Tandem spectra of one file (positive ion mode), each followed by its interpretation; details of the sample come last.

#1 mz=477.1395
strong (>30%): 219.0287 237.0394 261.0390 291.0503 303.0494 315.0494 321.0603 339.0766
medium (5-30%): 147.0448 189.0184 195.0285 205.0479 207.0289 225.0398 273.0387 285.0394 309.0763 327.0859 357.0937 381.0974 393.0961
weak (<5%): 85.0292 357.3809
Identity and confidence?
C23H25O11+; most likely C23H24O11 as [M+H]+. No structure assigned. Confidence 0.98. RT = 219 s.
Peak formulas, by exact mass: 393.0961 C22H17O7+ (loss of CH8O4) | 381.0974 C21H17O7+ (loss of C2H8O4) | 327.0859 C18H15O6+ | 321.0603 C15H13O8+ | 315.0494 C16H11O7+ | 309.0763 C18H13O5+ | 303.0494 C15H11O7+ | 291.0503 C14H11O7+ | 285.0394 C15H9O6+ | 273.0387 C14H9O6+ | 261.0390 C13H9O6+ | 237.0394 C11H9O6+ | 225.0398 C10H9O6+ | 219.0287 C11H7O5+ | 207.0289 C10H7O5+ | 195.0285 C9H7O5+ | 147.0448 C9H7O2+ | 85.0292 C4H5O2+

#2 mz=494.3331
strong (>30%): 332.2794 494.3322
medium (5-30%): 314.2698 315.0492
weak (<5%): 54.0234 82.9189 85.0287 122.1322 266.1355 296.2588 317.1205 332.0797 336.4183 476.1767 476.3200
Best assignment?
C24H48NO9+; most likely C24H47NO9 as [M+H]+. No structure assigned. Class: Fatty Acyls. Confidence 0.94. RT = 237 s.
Peak formulas, by exact mass: 494.3322 precursor | 476.3200 C24H46NO8+ (loss of H2O) | 332.2794 C18H38NO4+ | 314.2698 C18H36NO3+ | 296.2588 C18H34NO2+ | 85.0287 C4H5O2+

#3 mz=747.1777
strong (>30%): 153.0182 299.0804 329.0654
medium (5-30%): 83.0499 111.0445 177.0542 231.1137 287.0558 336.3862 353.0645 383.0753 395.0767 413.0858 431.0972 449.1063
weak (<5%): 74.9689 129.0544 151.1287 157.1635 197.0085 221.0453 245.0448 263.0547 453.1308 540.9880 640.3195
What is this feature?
C34H35O19+; most likely C34H34O19 as [M+H]+. No structure assigned. Confidence 0.97. RT = 238 s.
Peak formulas, by exact mass: 449.1063 C21H21O11+ | 431.0972 C21H19O10+ | 413.0858 C21H17O9+ | 395.0767 C21H15O8+ | 383.0753 C20H15O8+ | 353.0645 C19H13O7+ | 329.0654 C17H13O7+ | 287.0558 C15H11O6+ | 263.0547 C13H11O6+ | 245.0448 C13H9O5+ | 221.0453 C11H9O5+ | 197.0085 C8H5O6+ | 177.0542 C10H9O3+ | 153.0182 C7H5O4+ | 129.0544 C6H9O3+ | 111.0445 C6H7O2+ | 83.0499 C5H7O+

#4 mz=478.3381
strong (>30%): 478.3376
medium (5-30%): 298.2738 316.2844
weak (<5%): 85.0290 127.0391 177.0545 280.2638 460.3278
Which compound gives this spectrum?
C24H48NO8+; most likely C24H47NO8 as [M+H]+. No structure assigned. Confidence 0.98. RT = 243 s.
Peak formulas, by exact mass: 478.3376 precursor | 460.3278 C24H46NO7+ (loss of H2O) | 316.2844 C18H38NO3+ | 298.2738 C18H36NO2+ | 280.2638 C18H34NO+ | 177.0545 C10H9O3+ | 85.0290 C4H5O2+

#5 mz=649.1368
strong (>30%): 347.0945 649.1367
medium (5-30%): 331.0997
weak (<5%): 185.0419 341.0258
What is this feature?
C27H30NaO17+; most likely C27H30O17 as [M+Na]+. No structure assigned. Class: Flavonoids. Confidence 0.99. RT = 248 s.
Peak formulas, by exact mass: 649.1367 precursor | 347.0945 C12H20NaO10+ | 341.0258 C15H10NaO8+ | 331.0997 C12H20NaO9+

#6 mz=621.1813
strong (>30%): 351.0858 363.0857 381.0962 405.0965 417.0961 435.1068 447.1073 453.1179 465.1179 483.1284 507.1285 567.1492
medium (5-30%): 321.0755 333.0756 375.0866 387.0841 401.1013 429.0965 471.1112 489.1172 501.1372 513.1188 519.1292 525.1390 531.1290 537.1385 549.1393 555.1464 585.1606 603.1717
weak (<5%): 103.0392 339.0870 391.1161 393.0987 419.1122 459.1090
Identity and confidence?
C29H33O15+; most likely C29H32O15 as [M+H]+. No structure assigned. Confidence 0.98. RT = 248 s.
Peak formulas, by exact mass: 603.1717 C29H31O14+ (loss of H2O) | 585.1606 C29H29O13+ (loss of 2 H2O) | 567.1492 C29H27O12+ (loss of 3 H2O) | 549.1393 C29H25O11+ (loss of H8O4) | 537.1385 C28H25O11+ (loss of CH8O4) | 531.1290 C29H23O10+ (loss of H10O5) | 525.1390 C27H25O11+ (loss of C2H8O4) | 519.1292 C28H23O10+ | 507.1285 C27H23O10+ | 501.1372 C25H25O11+ | 489.1172 C27H21O9+ | 483.1284 C25H23O10+ | 453.1179 C24H21O9+ | 391.1161 C23H19O6+ | 381.0962 C21H17O7+ | 363.0857 C21H15O6+ | 351.0858 C20H15O6+ | 333.0756 C20H13O5+ | 321.0755 C19H13O5+

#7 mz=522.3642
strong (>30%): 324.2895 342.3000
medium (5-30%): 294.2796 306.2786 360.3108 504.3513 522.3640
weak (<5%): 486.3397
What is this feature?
C26H52NO9+; most likely C26H51NO9 as [M+H]+. No structure assigned. Confidence 0.96. RT = 253 s.
Peak formulas, by exact mass: 522.3640 precursor | 504.3513 C26H50NO8+ (loss of H2O) | 360.3108 C20H42NO4+ | 342.3000 C20H40NO3+ | 324.2895 C20H38NO2+ | 294.2796 C19H36NO+

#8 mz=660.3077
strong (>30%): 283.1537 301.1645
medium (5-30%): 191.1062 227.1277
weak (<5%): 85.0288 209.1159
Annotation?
C27H50NO17+; most likely C27H46O17 as [M+NH4]+. No structure assigned. Confidence 0.96. RT = 257 s.
Peak formulas, by exact mass: 301.1645 C15H25O6+ | 283.1537 C15H23O5+ | 227.1277 C12H19O4+ | 191.1062 C12H15O2+

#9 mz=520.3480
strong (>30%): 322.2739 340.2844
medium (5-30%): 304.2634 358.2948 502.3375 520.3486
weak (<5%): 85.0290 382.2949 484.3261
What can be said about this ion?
C26H50NO9+; most likely C26H49NO9 as [M+H]+. No structure assigned. Confidence 0.91. RT = 258 s.
Peak formulas, by exact mass: 520.3486 precursor | 502.3375 C26H48NO8+ (loss of H2O) | 382.2949 C22H40NO4+ | 358.2948 C20H40NO4+ | 340.2844 C20H38NO3+ | 322.2739 C20H36NO2+ | 85.0290 C4H5O2+

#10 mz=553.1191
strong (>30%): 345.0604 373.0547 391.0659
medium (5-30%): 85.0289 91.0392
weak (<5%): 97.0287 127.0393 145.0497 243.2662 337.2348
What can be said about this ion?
Best ion formula, uncertain: C24H25O15+. Confidence 0.80. RT = 260 s.
Peak formulas, by exact mass: 391.0659 C18H15O10+ | 373.0547 C18H13O9+ | 345.0604 C17H13O8+ | 145.0497 C6H9O4+ | 91.0392 C3H7O3+ | 85.0289 C4H5O2+

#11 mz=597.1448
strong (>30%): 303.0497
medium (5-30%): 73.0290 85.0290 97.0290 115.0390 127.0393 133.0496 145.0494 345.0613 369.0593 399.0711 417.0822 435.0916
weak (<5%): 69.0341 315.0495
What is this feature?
The ion is C26H29O16+. Class: Flavonoids. Confidence 1.00. RT = 261 s.
Peak formulas, by exact mass: 435.0916 C20H19O11+ | 417.0822 C20H17O10+ | 399.0711 C20H15O9+ | 369.0593 C19H13O8+ | 345.0613 C17H13O8+ | 303.0497 C15H11O7+ | 145.0494 C6H9O4+ | 133.0496 C5H9O4+ | 127.0393 C6H7O3+ | 115.0390 C5H7O3+ | 97.0290 C5H5O2+ | 85.0290 C4H5O2+ | 73.0290 C3H5O2+ | 69.0341 C4H5O+

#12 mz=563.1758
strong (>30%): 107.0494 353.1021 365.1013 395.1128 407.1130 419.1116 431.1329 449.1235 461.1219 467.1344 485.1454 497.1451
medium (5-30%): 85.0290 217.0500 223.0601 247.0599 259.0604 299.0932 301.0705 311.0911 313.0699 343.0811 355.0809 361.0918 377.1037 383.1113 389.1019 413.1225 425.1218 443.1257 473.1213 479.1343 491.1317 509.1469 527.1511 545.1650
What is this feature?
The ion is C27H31O13+. Confidence 0.98. RT = 263 s.
Peak formulas, by exact mass: 545.1650 C27H29O12+ (loss of H2O) | 509.1469 C27H25O10+ (loss of 3 H2O) | 497.1451 C26H25O10+ (loss of CH6O3) | 491.1317 C27H23O9+ (loss of H8O4) | 485.1454 C25H25O10+ (loss of C2H6O3) | 479.1343 C26H23O9+ (loss of CH8O4) | 473.1213 C27H21O8+ (loss of H10O5) | 467.1344 C25H23O9+ (loss of C2H8O4) | 461.1219 C26H21O8+ | 449.1235 C25H21O8+ | 431.1329 C22H23O9+ | 425.1218 C23H21O8+ | 419.1116 C24H19O7+ | 413.1225 C22H21O8+ | 395.1128 C22H19O7+ | 383.1113 C21H19O7+ | 365.1013 C21H17O6+ | 361.0918 C18H17O8+ | 355.0809 C19H15O7+ | 353.1021 C20H17O6+ | 343.0811 C18H15O7+ | 313.0699 C17H13O6+ | 311.0911 C18H15O5+ | 301.0705 C16H13O6+ | 299.0932 C17H15O5+ | 259.0604 C14H11O5+ | 247.0599 C13H11O5+ | 223.0601 C11H11O5+ | 217.0500 C12H9O4+ | 107.0494 C7H7O+ | 85.0290 C4H5O2+

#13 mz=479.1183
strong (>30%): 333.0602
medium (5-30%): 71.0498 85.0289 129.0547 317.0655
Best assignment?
The ion is C22H23O12+. Class: Flavonoids. Possibly formed in the source. Confidence 1.00. RT = 264 s.
Peak formulas, by exact mass: 333.0602 C16H13O8+ | 317.0655 C16H13O7+ | 129.0547 C6H9O3+ | 85.0289 C4H5O2+ | 71.0498 C4H7O+

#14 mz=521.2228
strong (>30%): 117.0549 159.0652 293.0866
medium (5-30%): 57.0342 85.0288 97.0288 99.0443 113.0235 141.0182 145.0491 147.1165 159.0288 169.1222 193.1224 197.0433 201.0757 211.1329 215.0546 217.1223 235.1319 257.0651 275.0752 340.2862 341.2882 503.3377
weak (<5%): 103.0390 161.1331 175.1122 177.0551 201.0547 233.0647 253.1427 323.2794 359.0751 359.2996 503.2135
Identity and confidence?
Best ion formula, uncertain: C23H37O13+. Confidence 0.72. RT = 264 s.
Peak formulas, by exact mass: 503.2135 C23H35O12+ (loss of H2O) | 293.0866 C11H17O9+ | 275.0752 C11H15O8+ | 257.0651 C11H13O7+ | 235.1319 C14H19O3+ | 233.0647 C9H13O7+ | 217.1223 C14H17O2+ | 215.0546 C9H11O6+ | 211.1329 C12H19O3+ | 201.0757 C9H13O5+ | 201.0547 C12H9O3+ | 193.1224 C12H17O2+ | 177.0551 C10H9O3+ | 175.1122 C12H15O+ | 169.1222 C10H17O2+ | 159.0652 C7H11O4+ | 159.0288 C6H7O5+ | 147.1165 C11H15+ | 145.0491 C6H9O4+ | 141.0182 C6H5O4+ | 117.0549 C5H9O3+ | 113.0235 C5H5O3+ | 99.0443 C5H7O2+ | 97.0288 C5H5O2+ | 85.0288 C4H5O2+ | 57.0342 C3H5O+

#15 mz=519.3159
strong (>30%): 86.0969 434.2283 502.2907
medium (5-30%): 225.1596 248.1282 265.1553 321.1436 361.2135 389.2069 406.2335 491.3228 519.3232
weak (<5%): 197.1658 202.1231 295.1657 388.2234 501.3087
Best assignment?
C27H43N4O6+; most likely C27H42N4O6 as [M+H]+. No structure assigned. Class: Carboxylic acids and derivatives. Confidence 0.95. RT = 277 s.
Peak formulas, by exact mass: 519.3232 precursor | 502.2907 C27H40N3O6+ (loss of NH3) | 501.3087 C27H41N4O5+ (loss of H2O) | 491.3228 C26H43N4O5+ (loss of CO) | 434.2283 C22H32N3O6+ (loss of C5H11N) | 406.2335 C21H32N3O5+ | 389.2069 C21H29N2O5+ | 388.2234 C21H30N3O4+ | 361.2135 C20H29N2O4+ | 321.1436 C16H21N2O5+ | 265.1553 C14H21N2O3+ | 248.1282 C14H18NO3+ | 225.1596 C12H21N2O2+ | 86.0969 C5H12N+

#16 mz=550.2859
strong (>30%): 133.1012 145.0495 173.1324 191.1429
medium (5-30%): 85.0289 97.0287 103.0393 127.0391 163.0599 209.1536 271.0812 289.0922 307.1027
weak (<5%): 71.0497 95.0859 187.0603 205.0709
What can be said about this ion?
C25H44NO12+; most likely C25H40O12 as [M+NH4]+. No structure assigned. Confidence 0.99. RT = 280 s.
Peak formulas, by exact mass: 307.1027 C12H19O9+ | 289.0922 C12H17O8+ | 271.0812 C12H15O7+ | 209.1536 C13H21O2+ | 191.1429 C13H19O+ | 187.0603 C8H11O5+ | 173.1324 C13H17+ | 163.0599 C6H11O5+ | 145.0495 C6H9O4+ | 133.1012 C10H13+ | 127.0391 C6H7O3+ | 103.0393 C4H7O3+ | 97.0287 C5H5O2+ | 95.0859 C7H11+ | 85.0289 C4H5O2+

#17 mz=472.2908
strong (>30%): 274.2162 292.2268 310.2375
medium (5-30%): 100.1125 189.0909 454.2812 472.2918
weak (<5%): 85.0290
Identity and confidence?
C24H42NO8+; most likely C24H41NO8 as [M+H]+. No structure assigned. Confidence 0.94. RT = 289 s.
Peak formulas, by exact mass: 472.2918 precursor | 454.2812 C24H40NO7+ (loss of H2O) | 310.2375 C18H32NO3+ | 292.2268 C18H30NO2+ | 274.2162 C18H28NO+ | 189.0909 C12H13O2+ | 100.1125 C6H14N+ | 85.0290 C4H5O2+

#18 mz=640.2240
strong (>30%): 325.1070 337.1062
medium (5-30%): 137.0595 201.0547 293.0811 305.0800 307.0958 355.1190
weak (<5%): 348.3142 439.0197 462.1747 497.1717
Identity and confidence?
C29H38NO15+; most likely C29H34O15 as [M+NH4]+. No structure assigned. Class: 2-arylbenzofuran flavonoids. Confidence 0.94. RT = 291 s.
Peak formulas, by exact mass: 355.1190 C20H19O6+ | 337.1062 C20H17O5+ | 325.1070 C19H17O5+ | 307.0958 C19H15O4+ | 305.0800 C19H13O4+ | 293.0811 C18H13O4+ | 201.0547 C12H9O3+ | 137.0595 C8H9O2+
Structure candidates for C29H34O15 [M+NH4]+, most likely first: COc1cc(C2Oc3c(OC)cc(C=CC(=O)OCC(O)COC4OC(C(=O)O)C(O)C(O)C4O)cc3C2CO)ccc1O (in silico) 12% | not listed 88%

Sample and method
Sample origin: Neptunia lutea
Mass spectrometer: Orbitrap Fusion
Setting: botanical garden, adult live plants
Dataset: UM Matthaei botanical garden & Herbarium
